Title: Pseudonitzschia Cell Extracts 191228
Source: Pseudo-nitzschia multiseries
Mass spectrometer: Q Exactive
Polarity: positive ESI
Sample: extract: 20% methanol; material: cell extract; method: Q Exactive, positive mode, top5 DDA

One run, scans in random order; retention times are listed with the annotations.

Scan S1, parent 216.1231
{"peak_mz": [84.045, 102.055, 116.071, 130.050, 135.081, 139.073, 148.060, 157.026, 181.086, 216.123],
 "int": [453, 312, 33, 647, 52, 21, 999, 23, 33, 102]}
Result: Ion C10H18NO4+, likely [M+H]+ of C10H17NO4; structure open. RT 1.4 min.
Chance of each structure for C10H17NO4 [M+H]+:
2-(3-methylbut-2-enylamino)pentanedioic acid, CC(C)=CCNC(CCC(=O)O)C(=O)O, p=0.13
something else, p=0.87
Assigned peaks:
m/z 216.123 C10H18NO4+ (precursor)
m/z 148.060 C5H10NO4+ loss of C5H8
m/z 135.081 C9H11O+ loss of CH7NO3
m/z 130.050 C5H8NO3+ loss of C5H10O
m/z 102.055 C4H8NO2+
m/z 84.045 C4H6NO+

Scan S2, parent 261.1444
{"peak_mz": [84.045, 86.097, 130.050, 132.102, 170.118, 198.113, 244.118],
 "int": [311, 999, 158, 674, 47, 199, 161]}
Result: Level 2: gamma-Glutamylleucine | C11H20N2O5 | [M+H]+ | CC(C)CC(NC(=O)CCC(N)C(=O)O)C(=O)O No standard was run, so an isomer is possible. (Organic acids and derivatives / Carboxylic acids and derivatives). RT 2.5 min.
Assigned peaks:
m/z 244.118 C11H18NO5+ loss of NH3
m/z 198.113 C10H16NO3+ loss of CH5NO2
m/z 170.118 C9H16NO2+ loss of C2H5NO3
m/z 132.102 C6H14NO2+
m/z 130.050 C5H8NO3+
m/z 86.097 C5H12N+
m/z 84.045 C4H6NO+

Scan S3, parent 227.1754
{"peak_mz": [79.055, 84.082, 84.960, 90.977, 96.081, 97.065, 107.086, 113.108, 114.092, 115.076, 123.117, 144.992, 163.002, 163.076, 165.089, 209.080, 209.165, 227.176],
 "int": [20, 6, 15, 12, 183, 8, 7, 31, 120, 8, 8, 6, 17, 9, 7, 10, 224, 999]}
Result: The ion is C12H23N2O2+. RT 2.4 min.
Assigned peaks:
m/z 227.176 C12H23N2O2+ (precursor)
m/z 209.165 C12H21N2O+ loss of H2O
m/z 114.092 C6H12NO+
m/z 113.108 C6H13N2+
m/z 96.081 C6H10N+
m/z 79.055 C6H7+

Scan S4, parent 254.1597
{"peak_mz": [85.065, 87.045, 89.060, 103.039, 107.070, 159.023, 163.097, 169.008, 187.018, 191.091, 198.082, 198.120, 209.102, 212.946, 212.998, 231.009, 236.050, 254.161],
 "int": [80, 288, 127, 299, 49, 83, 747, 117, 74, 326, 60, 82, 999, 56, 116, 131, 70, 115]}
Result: Ion C10H24NO6+, likely [M+NH4]+ of C10H20O6; structure open. RT 1.5 min.
Chance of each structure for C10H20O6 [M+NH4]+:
ethyl 2-[2-[2-(2-hydroxyethoxy)ethoxy]ethoxy]acetate, CCOC(=O)COCCOCCOCCO, p=0.23
something else, p=0.77
Assigned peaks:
m/z 254.161 C10H24NO6+ (precursor)
m/z 209.102 C8H17O6+ loss of C2H7N
m/z 191.091 C8H15O5+ loss of C2H9NO
m/z 163.097 C7H15O4+ loss of C3H9NO2
m/z 107.070 C4H11O3+
m/z 103.039 C4H7O3+
m/z 89.060 C4H9O2+
m/z 87.045 C4H7O2+
m/z 85.065 C5H9O+

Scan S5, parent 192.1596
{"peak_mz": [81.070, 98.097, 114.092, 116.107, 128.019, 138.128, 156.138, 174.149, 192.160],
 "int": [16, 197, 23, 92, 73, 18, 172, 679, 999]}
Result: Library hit: Triisopropanolamine; C9H21NO3; [M+H]+; CC(O)CN(CC(C)O)CC(C)O. RT 0.8 min.
Assigned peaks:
m/z 192.160 C9H22NO3+ (precursor)
m/z 174.149 C9H20NO2+ loss of H2O
m/z 156.138 C9H18NO+ loss of 2 H2O
m/z 138.128 C9H16N+ loss of 3 H2O
m/z 116.107 C6H14NO+ loss of C3H8O2
m/z 114.092 C6H12NO+ loss of C3H10O2
m/z 98.097 C6H12N+ loss of C3H10O3
m/z 81.070 C6H9+

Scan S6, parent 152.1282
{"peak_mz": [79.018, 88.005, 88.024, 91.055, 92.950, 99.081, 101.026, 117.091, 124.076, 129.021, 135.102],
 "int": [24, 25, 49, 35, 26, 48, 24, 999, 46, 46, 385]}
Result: Ion C6H18NO3+, likely [M+NH4]+ of C6H14O3; structure open. RT 2.0 min.
Chance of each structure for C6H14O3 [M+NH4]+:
Trimethylolpropane, CCC(CO)(CO)CO, p=0.25
1,1'-oxydi-2-propanol, CC(O)COCC(C)O, p=0.13
3-(3-hydroxypropoxy)propan-1-ol, OCCCOCCCO, p=0.03
something else, p=0.59
Assigned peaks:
m/z 135.102 C6H15O3+ loss of NH3
m/z 117.091 C6H13O2+ loss of H2O + NH3
m/z 99.081 C6H11O+ loss of 2 H2O + NH3

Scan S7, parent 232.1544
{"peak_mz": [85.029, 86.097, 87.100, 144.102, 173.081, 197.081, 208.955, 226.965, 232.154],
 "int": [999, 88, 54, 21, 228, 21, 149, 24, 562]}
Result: CAR 4:0, C11H21NO4, [M+H]+; acylcarnitine by its class-specific fragments. The spectrum gives chain length, not branching or attachment site. RT 2.0 min.
Assigned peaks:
m/z 232.154 C11H22NO4+ (precursor)
m/z 173.081 C8H13O4+ loss of C3H9N
m/z 86.097 C5H12N+
m/z 85.029 C4H5O2+

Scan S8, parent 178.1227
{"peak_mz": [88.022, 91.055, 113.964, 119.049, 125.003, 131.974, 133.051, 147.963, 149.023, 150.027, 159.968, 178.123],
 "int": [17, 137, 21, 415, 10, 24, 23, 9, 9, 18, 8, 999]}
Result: The ion is C11H16NO+. RT 1.2 min.
Chance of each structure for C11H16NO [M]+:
trimethyl(phenacyl)azanium, C[N+](C)(C)CC(=O)c1ccccc1, p=0.51
something else, p=0.49
Assigned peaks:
m/z 178.123 C11H16NO+ (precursor)
m/z 119.049 C8H7O+ loss of C3H9N
m/z 91.055 C7H7+ loss of C4H9NO

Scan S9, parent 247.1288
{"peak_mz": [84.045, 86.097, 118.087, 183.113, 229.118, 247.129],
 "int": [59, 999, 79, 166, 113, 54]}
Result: Ion C10H19N2O5+, likely [M+H]+ of C10H18N2O5; structure open. RT 1.0 min.
Chance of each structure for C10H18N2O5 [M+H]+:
Ile-Asp, CCC(C)C(N)C(=O)NC(CC(=O)O)C(=O)O, p=0.14
Leu-Asp, CC(C)CC(N)C(=O)NC(CC(=O)O)C(=O)O, p=0.12
Asp-Ile, CCC(C)C(NC(=O)C(N)CC(=O)O)C(=O)O, p=0.03
something else, p=0.71
Assigned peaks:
m/z 247.129 C10H19N2O5+ (precursor)
m/z 229.118 C10H17N2O4+ loss of H2O
m/z 183.113 C9H15N2O2+ loss of CH2O2 + H2O
m/z 118.087 C5H12NO2+
m/z 86.097 C5H12N+
m/z 84.045 C4H6NO+

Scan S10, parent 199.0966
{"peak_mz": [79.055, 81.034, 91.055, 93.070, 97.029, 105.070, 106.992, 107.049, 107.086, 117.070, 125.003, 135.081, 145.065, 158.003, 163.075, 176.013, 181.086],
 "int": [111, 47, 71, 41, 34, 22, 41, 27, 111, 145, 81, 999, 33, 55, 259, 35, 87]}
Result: Ion C10H15O4+, likely [M+H]+ of C10H14O4; structure open. RT 2.4 min.
Assigned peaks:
m/z 181.086 C10H13O3+ loss of H2O
m/z 163.075 C10H11O2+ loss of 2 H2O
m/z 135.081 C9H11O+ loss of CH2O2 + H2O
m/z 117.070 C9H9+ loss of CH6O4
m/z 107.086 C8H11+ loss of C2H4O4
m/z 93.070 C7H9+
m/z 91.055 C7H7+
m/z 81.034 C5H5O+
m/z 79.055 C6H7+

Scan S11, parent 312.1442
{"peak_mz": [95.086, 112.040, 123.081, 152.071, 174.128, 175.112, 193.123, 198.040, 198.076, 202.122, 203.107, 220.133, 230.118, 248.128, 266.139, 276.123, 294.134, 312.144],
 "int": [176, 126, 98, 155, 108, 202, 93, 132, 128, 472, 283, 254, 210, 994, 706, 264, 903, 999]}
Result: Ion C15H22NO6+, likely [M+H]+ of C15H21NO6; structure open. RT 2.7 min.
Chance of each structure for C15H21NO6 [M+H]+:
Domoic acid, CC(=CC=CC(C)C(=O)O)C1CNC(C(=O)O)C1CC(=O)O, p=0.38
something else, p=0.62
Assigned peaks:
m/z 312.144 C15H22NO6+ (precursor)
m/z 294.134 C15H20NO5+ loss of H2O
m/z 266.139 C14H20NO4+ loss of CH2O2
m/z 248.128 C14H18NO3+ loss of CH2O2 + H2O
m/z 230.118 C14H16NO2+ loss of CH6O4
m/z 220.133 C13H18NO2+ loss of C2H4O4
m/z 203.107 C13H15O2+
m/z 202.122 C13H16NO+
m/z 198.076 C9H12NO4+
m/z 198.040 C8H8NO5+
m/z 193.123 C12H17O2+
m/z 175.112 C12H15O+
m/z 174.128 C12H16N+
m/z 152.071 C8H10NO2+
m/z 123.081 C8H11O+
m/z 112.040 C5H6NO2+
m/z 95.086 C7H11+

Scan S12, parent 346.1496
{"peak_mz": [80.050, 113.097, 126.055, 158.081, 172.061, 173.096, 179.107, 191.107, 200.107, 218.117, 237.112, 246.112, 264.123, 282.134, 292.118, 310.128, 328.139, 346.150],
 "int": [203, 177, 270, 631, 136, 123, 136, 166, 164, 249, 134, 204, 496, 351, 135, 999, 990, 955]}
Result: The ion is C15H24NO8+. RT 0.9 min.
Assigned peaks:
m/z 346.150 C15H24NO8+ (precursor)
m/z 328.139 C15H22NO7+ loss of H2O
m/z 310.128 C15H20NO6+ loss of 2 H2O
m/z 282.134 C14H20NO5+ loss of CH2O2 + H2O
m/z 264.123 C14H18NO4+ loss of CH6O4
m/z 246.112 C14H16NO3+
m/z 237.112 C13H17O4+
m/z 218.117 C13H16NO2+
m/z 200.107 C13H14NO+
m/z 191.107 C12H15O2+
m/z 179.107 C11H15O2+
m/z 173.096 C12H13O+
m/z 172.061 C7H10NO4+
m/z 158.081 C7H12NO3+
m/z 126.055 C6H8NO2+
m/z 113.097 C7H13O+
m/z 80.050 C5H6N+

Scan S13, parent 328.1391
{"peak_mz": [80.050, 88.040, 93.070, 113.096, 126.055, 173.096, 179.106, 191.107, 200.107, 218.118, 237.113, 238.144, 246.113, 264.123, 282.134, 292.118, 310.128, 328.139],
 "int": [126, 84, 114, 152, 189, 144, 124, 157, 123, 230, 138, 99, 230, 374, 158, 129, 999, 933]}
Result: Ion C15H22NO7+, likely [M+H]+ of C15H21NO7; structure open. Class: Carboxylic acids and derivatives. RT 0.7 min.
Chance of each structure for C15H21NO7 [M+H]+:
CC(=CC1OC(=O)C(C)C1O)C1CNC(C(=O)O)C1CC(=O)O, p=0.12
CC(=CCC(=O)C(C)C(=O)O)C1CNC(C(=O)O)C1CC(=O)O, p=0.05
something else, p=0.83
Assigned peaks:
m/z 328.139 C15H22NO7+ (precursor)
m/z 310.128 C15H20NO6+ loss of H2O
m/z 292.118 C15H18NO5+ loss of 2 H2O
m/z 282.134 C14H20NO5+ loss of CH2O2
m/z 264.123 C14H18NO4+ loss of CH2O2 + H2O
m/z 246.113 C14H16NO3+ loss of CH6O4
m/z 238.144 C13H20NO3+ loss of C2H2O4
m/z 237.113 C13H17O4+ loss of C2H5NO3
m/z 218.118 C13H16NO2+
m/z 200.107 C13H14NO+
m/z 191.107 C12H15O2+
m/z 179.106 C11H15O2+
m/z 173.096 C12H13O+
m/z 126.055 C6H8NO2+
m/z 113.096 C7H13O+
m/z 93.070 C7H9+
m/z 88.040 C3H6NO2+
m/z 80.050 C5H6N+

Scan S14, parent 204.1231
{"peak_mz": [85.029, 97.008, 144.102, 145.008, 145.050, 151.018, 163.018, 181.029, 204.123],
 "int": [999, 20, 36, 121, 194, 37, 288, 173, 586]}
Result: The ion is C9H18NO4+. RT 0.7 min.
Chance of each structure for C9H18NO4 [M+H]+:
Acetylcarnitine, CC(=O)OC(CC(=O)O)C[N+](C)(C)C, p=0.30
something else, p=0.70
Assigned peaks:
m/z 204.123 C9H18NO4+ (precursor)
m/z 145.050 C6H9O4+ loss of C3H9N
m/z 85.029 C4H5O2+

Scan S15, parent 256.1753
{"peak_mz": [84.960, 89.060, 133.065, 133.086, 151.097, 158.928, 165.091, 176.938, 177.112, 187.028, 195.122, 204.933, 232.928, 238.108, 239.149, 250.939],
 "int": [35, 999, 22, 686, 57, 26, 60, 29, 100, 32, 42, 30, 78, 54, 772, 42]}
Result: [M+NH4]+ of C10H22O6: pentaethylene glycol, OCCOCCOCCOCCOCCO. Class: Organooxygen compounds. RT 2.2 min.
Chance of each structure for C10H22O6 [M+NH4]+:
pentaethylene glycol, OCCOCCOCCOCCOCCO, p=0.90
something else, p=0.10
Assigned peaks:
m/z 239.149 C10H23O6+ loss of NH3
m/z 177.112 C8H17O4+ (*CCOCCOCCOCCO)
m/z 151.097 C6H15O4+ (*OCCOCCOCCO)
m/z 133.086 C6H13O3+ (*CCOCCOCCO)
m/z 89.060 C4H9O2+ (*CCOCCO)

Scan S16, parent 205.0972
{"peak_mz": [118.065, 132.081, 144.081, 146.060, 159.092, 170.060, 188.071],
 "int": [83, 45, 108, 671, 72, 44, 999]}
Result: Level 2: Tryptophan | C11H12N2O2 | [M+H]+ | NC(Cc1c[nH]c2ccccc12)C(=O)O The spectrum does not separate it from O=C(O)CNCc1c[nH]c2ccccc12. RT 2.5 min.
Assigned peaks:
m/z 188.071 C11H10NO2+ loss of NH3
m/z 170.060 C11H8NO+ loss of H2O + NH3
m/z 159.092 C10H11N2+ loss of CH2O2
m/z 146.060 C9H8NO+ loss of C2H5NO
m/z 144.081 C10H10N+ loss of CH3NO2
m/z 132.081 C9H10N+ loss of C2H3NO2
m/z 118.065 C8H8N+ loss of C3H5NO2

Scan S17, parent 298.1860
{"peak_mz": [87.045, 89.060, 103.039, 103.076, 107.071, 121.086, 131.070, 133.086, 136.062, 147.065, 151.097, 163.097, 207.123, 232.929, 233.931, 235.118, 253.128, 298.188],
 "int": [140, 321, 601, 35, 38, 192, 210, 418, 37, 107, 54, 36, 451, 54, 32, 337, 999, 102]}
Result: Ion C12H28NO7+, likely [M+NH4]+ of C12H24O7; structure open. Class: Carboxylic acids and derivatives. RT 2.4 min.
Chance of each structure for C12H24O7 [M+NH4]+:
CCOC(=O)COCCOCCOCCOCCO, p=0.48
something else, p=0.52
Assigned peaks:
m/z 298.188 C12H28NO7+ (precursor)
m/z 253.128 C10H21O7+ loss of C2H7N
m/z 235.118 C10H19O6+ loss of C2H9NO
m/z 207.123 C9H19O5+ loss of C3H9NO2
m/z 151.097 C6H15O4+
m/z 147.065 C6H11O4+
m/z 133.086 C6H13O3+
m/z 131.070 C6H11O3+
m/z 121.086 C5H13O3+
m/z 103.039 C4H7O3+
m/z 89.060 C4H9O2+
m/z 87.045 C4H7O2+

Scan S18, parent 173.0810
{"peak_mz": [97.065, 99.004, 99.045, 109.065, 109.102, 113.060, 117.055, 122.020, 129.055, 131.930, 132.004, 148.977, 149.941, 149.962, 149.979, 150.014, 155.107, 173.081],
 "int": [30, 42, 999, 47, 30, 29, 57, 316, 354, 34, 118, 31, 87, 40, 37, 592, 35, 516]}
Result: The ion is C8H13O4+. May be an in-source fragment. RT 2.0 min.
Assigned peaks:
m/z 173.081 C8H13O4+ (precursor)
m/z 129.055 C6H9O3+ loss of C2H4O
m/z 117.055 C5H9O3+ loss of C3H4O
m/z 109.065 C7H9O+ loss of CH2O2 + H2O
m/z 99.045 C5H7O2+ loss of C3H6O2

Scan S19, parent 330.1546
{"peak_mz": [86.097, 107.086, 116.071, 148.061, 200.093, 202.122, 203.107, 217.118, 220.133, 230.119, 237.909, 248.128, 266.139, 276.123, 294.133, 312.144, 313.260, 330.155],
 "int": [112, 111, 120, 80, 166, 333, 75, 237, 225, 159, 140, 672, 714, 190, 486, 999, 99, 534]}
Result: Ion C15H24NO7+, likely [M+H]+ of C15H23NO7; structure open. RT 2.5 min.
Assigned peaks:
m/z 330.155 C15H24NO7+ (precursor)
m/z 312.144 C15H22NO6+ loss of H2O
m/z 294.133 C15H20NO5+ loss of 2 H2O
m/z 276.123 C15H18NO4+ loss of 3 H2O
m/z 266.139 C14H20NO4+ loss of CH2O2 + H2O
m/z 248.128 C14H18NO3+ loss of CH6O4
m/z 230.119 C14H16NO2+
m/z 220.133 C13H18NO2+
m/z 203.107 C13H15O2+
m/z 202.122 C13H16NO+
m/z 200.093 C9H14NO4+
m/z 148.061 C5H10NO4+
m/z 116.071 C5H10NO2+
m/z 107.086 C8H11+
m/z 86.097 C5H12N+

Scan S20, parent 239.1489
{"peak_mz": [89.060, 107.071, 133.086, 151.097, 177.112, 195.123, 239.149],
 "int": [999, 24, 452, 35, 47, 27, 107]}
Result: The ion is C10H23O6+. Class: Organooxygen compounds. May be an in-source fragment. RT 2.4 min.
Assigned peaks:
m/z 239.149 C10H23O6+ (precursor)
m/z 177.112 C8H17O4+ loss of C2H6O2
m/z 133.086 C6H13O3+
m/z 89.060 C4H9O2+

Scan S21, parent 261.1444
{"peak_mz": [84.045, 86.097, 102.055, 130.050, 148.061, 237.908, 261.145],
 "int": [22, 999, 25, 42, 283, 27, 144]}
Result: Putatively Leu-Glu (C11H20N2O5, [M+H]+): CC(C)CC(N)C(=O)NC(CCC(=O)O)C(=O)O Could also be Isoleucylglutamate (CCC(C)C(N)C(=O)NC(CCC(=O)O)C(=O)O). RT 1.0 min.
Assigned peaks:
m/z 261.145 C11H21N2O5+ (precursor)
m/z 148.061 C5H10NO4+
m/z 130.050 C5H8NO3+
m/z 102.055 C4H8NO2+
m/z 86.097 C5H12N+
m/z 84.045 C4H6NO+

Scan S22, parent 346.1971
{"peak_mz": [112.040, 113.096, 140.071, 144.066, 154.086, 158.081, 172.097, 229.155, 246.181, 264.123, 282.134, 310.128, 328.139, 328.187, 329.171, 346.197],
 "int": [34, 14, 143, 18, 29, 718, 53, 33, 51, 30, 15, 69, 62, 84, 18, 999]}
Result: Ion C15H28N3O6+, likely [M+H]+ of C15H27N3O6; structure open. Class: Carboxylic acids and derivatives. RT 1.0 min.
Chance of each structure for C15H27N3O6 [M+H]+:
O=C(O)CCC(=O)NCCCCNCCCNC(=O)CCC(=O)O (in silico), p=0.22
something else, p=0.78
Assigned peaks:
m/z 346.197 C15H28N3O6+ (precursor)
m/z 264.123 C14H18NO4+ loss of CH10N2O2
m/z 246.181 C11H24N3O3+
m/z 229.155 C11H21N2O3+
m/z 172.097 C8H14NO3+
m/z 158.081 C7H12NO3+
m/z 154.086 C8H12NO2+
m/z 140.071 C7H10NO2+
m/z 112.040 C5H6NO2+

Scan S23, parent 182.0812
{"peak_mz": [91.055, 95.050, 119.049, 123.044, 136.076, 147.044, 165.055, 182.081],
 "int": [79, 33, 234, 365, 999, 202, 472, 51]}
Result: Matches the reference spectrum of Tyrosine. Formula C9H11NO3, ion [M+H]+, structure c1cc(CC(N)C(=O)O)ccc1O. RT 0.9 min.
Assigned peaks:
m/z 182.081 C9H12NO3+ (precursor)
m/z 165.055 C9H9O3+ loss of NH3
m/z 147.044 C9H7O2+ loss of H2O + NH3
m/z 136.076 C8H10NO+ loss of CH2O2
m/z 123.044 C7H7O2+ loss of C2H5NO
m/z 119.049 C8H7O+ loss of CH5NO2
m/z 95.050 C6H7O+ loss of C3H5NO2
m/z 91.055 C7H7+ loss of C2H5NO3

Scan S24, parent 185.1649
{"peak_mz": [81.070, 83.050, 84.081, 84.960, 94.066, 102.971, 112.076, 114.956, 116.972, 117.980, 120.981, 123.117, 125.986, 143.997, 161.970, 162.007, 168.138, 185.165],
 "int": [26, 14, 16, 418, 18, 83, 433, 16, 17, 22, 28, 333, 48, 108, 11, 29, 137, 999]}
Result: The ion is C10H21N2O+. RT 0.9 min.
Assigned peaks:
m/z 185.165 C10H21N2O+ (precursor)
m/z 168.138 C10H18NO+ loss of NH3
m/z 123.117 C9H15+ loss of CH6N2O
m/z 112.076 C6H10NO+ loss of C4H11N
m/z 94.066 C6H8N+ loss of C4H13NO
m/z 81.070 C6H9+
